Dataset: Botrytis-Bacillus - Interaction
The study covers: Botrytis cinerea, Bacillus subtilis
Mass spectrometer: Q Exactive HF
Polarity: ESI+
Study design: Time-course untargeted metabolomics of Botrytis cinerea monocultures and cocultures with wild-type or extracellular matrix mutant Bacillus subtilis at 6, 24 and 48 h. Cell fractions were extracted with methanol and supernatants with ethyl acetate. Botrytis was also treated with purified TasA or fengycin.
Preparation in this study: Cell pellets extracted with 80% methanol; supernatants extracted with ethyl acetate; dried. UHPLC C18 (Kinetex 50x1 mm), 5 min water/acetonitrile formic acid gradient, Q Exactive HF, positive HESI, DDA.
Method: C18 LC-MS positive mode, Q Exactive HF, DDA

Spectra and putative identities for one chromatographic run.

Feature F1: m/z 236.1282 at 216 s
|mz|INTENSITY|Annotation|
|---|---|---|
|67.0548|19|C5H7+|
|82.0656|63|C5H8N+|
|95.0496|36|C6H7O+|
|99.0806|11|C6H11O+|
|110.0603|48|C6H8NO+|
|127.0755|41|C7H11O2+|
|148.1122|100|C10H14N+|
|152.0706|50|C8H10NO2+|
|176.1069|25|C11H14NO+|
|208.1327|30|C12H18NO2+|
Interpretation: Ion C13H18NO3+, likely [M+H]+ of C13H17NO3; structure open. (p = 0.86)

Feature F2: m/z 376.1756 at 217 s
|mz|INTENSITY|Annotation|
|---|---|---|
|73.0291|7|C3H5O2+|
|103.0392|21|C4H7O3+|
|172.0753|14|C11H10NO+|
|222.7975|11||
|228.1377|8|C15H18NO+|
|270.1485|8|C17H20NO2+|
|274.1077|34|C15H16NO4+|
|288.1224|5||
|330.1697|100|C19H24NO4+|
|376.1742|8|C20H26NO6+ (precursor)|
Interpretation: Ion C20H26NO6+, likely [M+H]+ of C20H25NO6; structure open. (p = 0.95)

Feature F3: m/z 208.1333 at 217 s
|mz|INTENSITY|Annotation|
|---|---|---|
|67.0549|26|C5H7+|
|82.0657|91|C5H8N+|
|95.0495|49|C6H7O+|
|99.0807|12|C6H11O+|
|124.0757|11|C7H10NO+|
|127.0758|33|C7H11O2+|
|148.1121|100|C10H14N+|
|152.0706|87|C8H10NO2+|
|176.1070|9|C11H14NO+|
|208.1331|85|C12H18NO2+ (precursor)|
Interpretation: Ion formula C12H18NO2+; adduct and structure open. (p = 0.99)

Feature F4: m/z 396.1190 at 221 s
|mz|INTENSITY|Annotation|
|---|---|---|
|131.0761|7||
|144.0318|7||
|206.0834|7||
|219.8764|37||
|232.1089|7|C12H14N3O2+|
|263.0816|100|C16H11N2O2+|
|281.0928|39|C16H13N2O3+|
|309.0863|47||
|378.1077|9||
|396.1202|8|C20H18N3O6+ (precursor)|
Interpretation: Ion C20H18N3O6+, likely [M+H]+ of C20H17N3O6; structure open. (p = 0.92).
Chance of each structure for C20H17N3O6 [M+H]+: O=C(NC(CO)C(=O)O)c1cc2c([nH]c3ccccc32)c(-c2ccc(CO)o2)n1 (in silico) (20%); not listed (80%)

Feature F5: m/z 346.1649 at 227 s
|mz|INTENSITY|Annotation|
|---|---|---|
|103.0395|19|C4H7O3+|
|168.0811|23|C12H10N+|
|210.1276|32|C15H16N+|
|240.1376|31||
|244.1336|20|C15H18NO2+|
|256.1331|100|C16H18NO2+|
|268.1332|57|C17H18NO2+|
|282.1488|26|C18H20NO2+|
|286.1433|35|C17H20NO3+|
|300.1596|17|C18H22NO3+|
Interpretation: Ion C19H24NO5+, likely [M+H]+ of C19H23NO5; structure open. (p = 0.91)

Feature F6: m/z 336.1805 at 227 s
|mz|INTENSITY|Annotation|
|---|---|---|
|83.0863|3||
|97.1015|8|C7H13+|
|120.0810|100|C8H10N+|
|125.0962|5|C8H13O+|
|166.0862|20|C9H12NO2+|
|189.1124|3||
|219.2470|14||
|272.1649|17|C17H22NO2+|
Interpretation: Ion C18H26NO5+, likely [M+H]+ of C18H25NO5; structure open. Class: Carboxylic acids and derivatives. (p = 0.98).
Chance of each structure for C18H25NO5 [M+H]+: 9-[[(1S)-1-carboxy-2-phenylethyl]amino]-9-oxononanoic acid, O=C(O)CCCCCCCC(=O)NC(Cc1ccccc1)C(=O)O (in silico) (21%); not listed (79%)

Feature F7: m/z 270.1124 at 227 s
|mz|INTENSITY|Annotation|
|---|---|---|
|165.0702|11|C13H9+|
|180.0807|5|C13H10N+|
|182.0965|100|C13H12N+|
|210.0914|34|C14H12NO+|
|242.1174|33|C15H16NO2+|
Interpretation: Ion C16H16NO3+, likely [M+H]+ of C16H15NO3; structure open. (p = 0.98)

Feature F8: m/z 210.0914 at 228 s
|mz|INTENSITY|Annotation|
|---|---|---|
|115.0546|12|C9H7+|
|116.9665|3||
|156.1026|3||
|165.0699|36|C13H9+|
|167.0727|18|C12H9N+•|
|180.0809|5|C13H10N+|
|181.0889|4|C13H11N+•|
|182.0965|29|C13H12N+|
|208.0760|5||
|210.0915|100|C14H12NO+ (precursor)|
Interpretation: Ion formula C14H12NO+; adduct and structure open. (p = 1.00)

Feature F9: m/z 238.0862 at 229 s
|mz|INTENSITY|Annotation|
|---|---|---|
|115.0545|4|C9H7+|
|165.0697|11|C13H9+|
|167.0730|5||
|182.0967|12|C13H12N+|
|210.0914|100|C14H12NO+|
Interpretation: Ion formula C15H12NO2+; adduct and structure open. (p = 1.00)

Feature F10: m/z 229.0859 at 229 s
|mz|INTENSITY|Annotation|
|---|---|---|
|142.0774|8||
|145.1007|9|C11H13+|
|157.1011|10|C12H13+|
|158.0730|5||
|159.0807|24|C11H11O+|
|173.0962|21|C12H13O+|
|183.0801|9|C13H11O+|
|185.0963|5|C13H13O+|
|201.0910|100|C13H13O2+|
|229.0854|19|C14H13O3+ (precursor)|
Interpretation: Ion formula C14H13O3+; adduct and structure open. (p = 1.00)

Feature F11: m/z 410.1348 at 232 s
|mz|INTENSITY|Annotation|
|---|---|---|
|71.0085|3||
|206.0839|5||
|263.0814|100|C16H11N2O2+|
|281.0918|48|C16H13N2O3+|
|303.3228|4||
|309.0865|68||
|353.3553|3||
|364.1276|4||
|392.1250|15|C21H18N3O5+|
|410.1341|10|C21H20N3O6+ (precursor)|
Interpretation: Ion C21H20N3O6+, likely [M+H]+ of C21H19N3O6; structure open. (p = 0.95).
Chance of each structure for C21H19N3O6 [M+H]+: CC(O)C(NC(=O)c1cc2c([nH]c3ccccc32)c(-c2ccc(CO)o2)n1)C(=O)O (in silico) (16%); not listed (84%)

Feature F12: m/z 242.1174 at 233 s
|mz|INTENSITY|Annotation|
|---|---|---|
|50.9741|4||
|71.0933|4||
|102.0792|4||
|165.0699|12|C13H9+|
|180.0802|9|C13H10N+|
|182.0965|100|C13H12N+|
|225.7378|4||
|242.1178|37|C15H16NO2+ (precursor)|
Interpretation: Ion C15H16NO2+, likely [M+H]+ of C15H15NO2; structure open. (p = 0.97)

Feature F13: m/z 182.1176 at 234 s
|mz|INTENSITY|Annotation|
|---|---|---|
|68.0501|22|C4H6N+|
|69.0706|11|C5H9+|
|80.0500|93|C5H6N+|
|94.0655|18|C6H8N+|
|114.0552|4|C5H8NO2+|
|116.9663|12||
|126.0551|16|C6H8NO2+|
|136.1122|100|C9H14N+|
|139.9825|15||
|182.1173|38|C10H16NO2+ (precursor)|
Interpretation: Ion formula C10H16NO2+; adduct and structure open. Class: Carboxylic acids and derivatives. Possibly formed in the source. (p = 1.00)

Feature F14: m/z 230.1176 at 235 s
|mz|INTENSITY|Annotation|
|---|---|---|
|57.0705|14|C4H9+|
|72.0814|20|C4H10N+|
|85.0651|7|C5H9O+|
|105.0702|100|C8H9+|
|109.1014|5|C8H13+|
|117.0698|7|C9H9+|
|172.1123|24|C12H14N+|
|184.1123|47|C13H14N+|
|212.1072|41|C14H14NO+|
|230.1165|7|C14H16NO2+ (precursor)|
Interpretation: Ion C14H16NO2+, likely [M+H]+ of C14H15NO2; structure open. (p = 0.97).
Chance of each structure for C14H15NO2 [M+H]+: Ganodine, O=Cc1ccc(CO)n1CCc1ccccc1 (30%); O=C(CO)c1cccn1CCc1ccccc1 (in silico) (6%); not listed (64%)

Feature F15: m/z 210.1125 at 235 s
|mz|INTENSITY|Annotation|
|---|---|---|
|68.0501|13|C4H6N+|
|69.0705|23|C5H9+|
|80.0500|70|C5H6N+|
|94.0656|13|C6H8N+|
|96.0449|12|C5H6NO+|
|108.0447|42|C6H6NO+|
|136.1121|100|C9H14N+|
|146.0965|23|C10H12N+|
|164.1070|69|C10H14NO+|
|182.1176|52|C10H16NO2+|
Interpretation: Ion C11H16NO3+, likely [M+H]+ of C11H15NO3; structure open. Class: Carboxylic acids and derivatives. (p = 1.00).
Chance of each structure for C11H15NO3 [M+H]+: 2-(2-formylpyrrol-1-yl)-4-methylpentanoic acid, CC(C)CC(C(=O)O)n1cccc1C=O (24%); 2-(2-formylpyrrol-1-yl)-3-methylpentanoic acid, CCC(C)C(C(=O)O)n1cccc1C=O (15%); 6-(5-formyl-1H-pyrrol-2-yl)hexanoic acid, O=Cc1ccc(CCCCCC(=O)O)[nH]1 (5%); not listed (56%)

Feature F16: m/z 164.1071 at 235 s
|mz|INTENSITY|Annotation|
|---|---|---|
|68.0501|9|C4H6N+|
|69.0705|64|C5H9+|
|80.0500|27|C5H6N+|
|96.0449|32|C5H6NO+|
|108.0447|100|C6H6NO+|
|122.0602|22|C7H8NO+|
|136.1123|13|C9H14N+|
|140.9823|9||
|146.0964|39|C10H12N+|
|164.1069|38|C10H14NO+ (precursor)|
Interpretation: Ion formula C10H14NO+; adduct and structure open. Possibly formed in the source. (p = 1.00)

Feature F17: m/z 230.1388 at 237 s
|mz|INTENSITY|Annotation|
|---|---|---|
|57.0706|33|C4H9+|
|72.0814|100|C4H10N+|
|85.0652|26|C5H9O+|
|105.0702|76|C8H9+|
|118.0864|17|C5H12NO2+|
|172.1123|17||
|184.1122|36||
|184.1332|13|C10H18NO2+|
|212.1071|27||
|230.1402|6|C11H20NO4+ (precursor)|
Interpretation: Ion C11H20NO4+, likely [M+H]+ of C11H19NO4; structure open. Class: Carboxylic acids and derivatives. (p = 0.96)

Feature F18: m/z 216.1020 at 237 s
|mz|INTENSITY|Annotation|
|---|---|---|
|68.0500|9|C4H6N+|
|80.0497|5|C5H6N+|
|91.0546|28|C7H7+ benzyl/tropylium|
|103.0546|22|C8H7+|
|107.0494|16|C7H7O+|
|131.0490|20|C9H7O+|
|143.0858|4|C11H11+|
|168.0809|17|C12H10N+|
|170.0964|100|C12H12N+|
|216.1026|38|C13H14NO2+ (precursor)|
Interpretation: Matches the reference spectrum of 3-phenyl-2-pyrrolylpropanoic acid. Formula C13H13NO2, ion [M+H]+, structure O=C(O)C(Cc1ccccc1)n1cccc1. Isomers are not excluded. (Phenylpropanoids and polyketides / Phenylpropanoic acids)

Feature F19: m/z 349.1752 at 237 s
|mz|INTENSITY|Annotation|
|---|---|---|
|69.0704|4|C5H9+|
|86.0969|17|C5H12N+|
|120.0810|100|C8H10N+|
|156.1020|17|C8H14NO2+|
|166.0864|35|C9H12NO2+|
|222.7868|3||
|250.1054|5||
|349.1728|12|C18H25N2O5+ (precursor)|
Interpretation: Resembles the [M+H]+ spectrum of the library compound (CCCC=CC(=O)NC(Cc1ccccc1)C(=O)O, m/z 262.1438); the precursor differs by +C3H5NO2. So [M+H]+ of C18H24N2O5. Treat the relationship as a lead only.

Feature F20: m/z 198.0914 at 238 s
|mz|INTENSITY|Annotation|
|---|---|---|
|80.0500|13|C5H6N+|
|103.0545|11|C8H7+|
|105.0702|82|C8H9+|
|120.0445|13|C7H6NO+|
|131.0491|48|C9H7O+|
|142.1592|9||
|168.0809|24|C12H10N+|
|170.0964|77|C12H12N+|
|180.0806|21|C13H10N+|
|198.0914|100|C13H12NO+ (precursor)|
Interpretation: Ion formula C13H12NO+; adduct and structure open. (p = 0.99)

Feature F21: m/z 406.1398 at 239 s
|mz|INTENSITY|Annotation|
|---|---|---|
|206.0844|5||
|211.0716|5|C9H11N2O4+|
|223.2234|10||
|247.0875|8|C16H11N2O+|
|263.0814|100|C16H11N2O2+|
|279.1330|6||
|281.0924|43|C16H13N2O3+|
|309.0864|60||
|388.1278|12||
|406.1399|9|C22H20N3O5+ (precursor)|
Interpretation: Ion C22H20N3O5+, likely [M+H]+ of C22H19N3O5; structure open. (p = 0.94).
Chance of each structure for C22H19N3O5 [M+H]+: O=C(O)C1CCCN1C(=O)c1cc2c([nH]c3ccccc32)c(-c2ccc(CO)o2)n1 (in silico) (21%); not listed (79%)

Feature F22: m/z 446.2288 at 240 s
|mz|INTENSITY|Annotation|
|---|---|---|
|70.0658|35|C4H8N+|
|86.0970|100|C5H12N+|
|96.0241|5||
|116.0708|96|C5H10NO2+|
|120.0807|7|C8H10N+|
|190.0867|6|C11H12NO2+|
|348.2020|6||
Interpretation: Ion C23H32N3O6+, likely [M+H]+ of C23H31N3O6; structure open. Class: Carboxylic acids and derivatives. (p = 0.94)

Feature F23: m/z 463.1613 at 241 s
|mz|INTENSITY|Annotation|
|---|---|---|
|218.7672|12||
|218.7934|25||
|263.0811|59|C16H11N2O2+|
|281.0921|31|C16H13N2O3+|
|303.3318|6||
|309.0507|6|C16H9N2O5+|
|309.0874|77|C17H13N2O4+|
|320.0629|7||
|320.1030|100|C18H14N3O3+|
|348.0961|12||
Interpretation: Ion C24H23N4O6+, likely [M+H]+ of C24H22N4O6; structure open. (p = 0.91).
Chance of each structure for C24H22N4O6 [M+H]+: O=C(NCC(=O)N1CCCC1C(=O)O)c1cc2c([nH]c3ccccc32)c(-c2ccc(CO)o2)n1 (in silico) (20%); not listed (80%)

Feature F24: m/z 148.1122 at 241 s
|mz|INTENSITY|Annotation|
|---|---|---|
|105.0697|4|C8H9+|
|107.0856|9|C8H11+|
|114.9711|6||
|131.0855|10|C10H11+|
|133.0888|13||
|148.1121|100|C10H14N+ (precursor)|
Interpretation: Ion formula C10H14N+; adduct and structure open. (p = 1.00)

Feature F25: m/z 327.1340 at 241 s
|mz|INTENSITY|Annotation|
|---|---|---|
|106.0655|14|C7H8N+|
|114.0551|40|C5H8NO2+|
|134.0601|86|C8H8NO+|
|146.0965|43|C10H12N+|
|162.0550|67|C9H8NO2+|
|168.1013|13|C9H14NO2+|
|182.1175|52||
|221.9368|27||
|253.1330|21|C16H17N2O+|
|281.1281|100|C17H17N2O2+|
Interpretation: Ion C18H19N2O4+, likely [M+H]+ of C18H18N2O4; structure open. Class: Carboxylic acids and derivatives. (p = 0.86)

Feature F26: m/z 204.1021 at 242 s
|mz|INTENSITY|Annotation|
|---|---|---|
|83.0498|12|C5H7O+|
|107.0857|3||
|131.0856|5|C10H11+|
|133.0885|6||
|148.1122|100|C10H14N+|
|176.1069|22|C11H14NO+|
|204.1030|4|C12H14NO2+ (precursor)|
Interpretation: Ion formula C12H14NO2+; adduct and structure open. (p = 0.99)

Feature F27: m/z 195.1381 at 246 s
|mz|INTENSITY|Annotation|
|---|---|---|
|67.0549|53|C5H7+|
|81.0705|100|C6H9+|
|91.0548|35|C7H7+|
|93.0703|51|C7H9+|
|95.0860|38|C7H11+|
|107.0859|29|C8H11+|
|133.1014|40|C10H13+|
|135.1170|48|C10H15+|
|159.1169|27|C12H15+|
|195.1380|29|C12H19O2+ (precursor)|
Interpretation: Ion formula C12H19O2+; adduct and structure open. (p = 1.00)

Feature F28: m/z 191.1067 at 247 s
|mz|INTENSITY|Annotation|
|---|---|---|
|79.0548|32|C6H7+|
|107.0495|42|C7H7O+|
|109.0288|27|C6H5O2+|
|116.9661|12||
|117.0700|17|C9H9+|
|134.0364|11|C8H6O2+•|
|135.0441|13|C8H7O2+|
|139.9826|19||
|167.9770|26||
|191.1067|100|C12H15O2+ (precursor)|
Interpretation: Ion formula C12H15O2+; adduct and structure open. (p = 0.99)

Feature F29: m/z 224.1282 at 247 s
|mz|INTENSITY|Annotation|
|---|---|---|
|69.0705|16|C5H9+|
|82.0656|21|C5H8N+|
|94.0656|44|C6H8N+|
|108.0809|9|C7H10N+|
|110.0604|11|C6H8NO+|
|122.0602|22|C7H8NO+|
|140.0702|7|C7H10NO2+|
|150.1277|77|C10H16N+|
|178.1226|61|C11H16NO+|
|196.1334|100|C11H18NO2+|
Interpretation: Ion formula C12H18NO3+; adduct and structure open. Class: Carboxylic acids and derivatives. (p = 1.00)

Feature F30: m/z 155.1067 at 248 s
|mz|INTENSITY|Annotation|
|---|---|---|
|55.0550|14|C4H7+|
|55.9351|51||
|67.0549|100|C5H7+|
|81.0703|17|C6H9+|
|90.9480|12||
|95.0858|13|C7H11+|
|109.1015|36|C8H13+|
|111.0806|13|C7H11O+|
|128.9507|17||
|146.9614|25||
Interpretation: Ion C9H15O2+, likely [M+H]+ of C9H14O2; structure open. (p = 0.92)
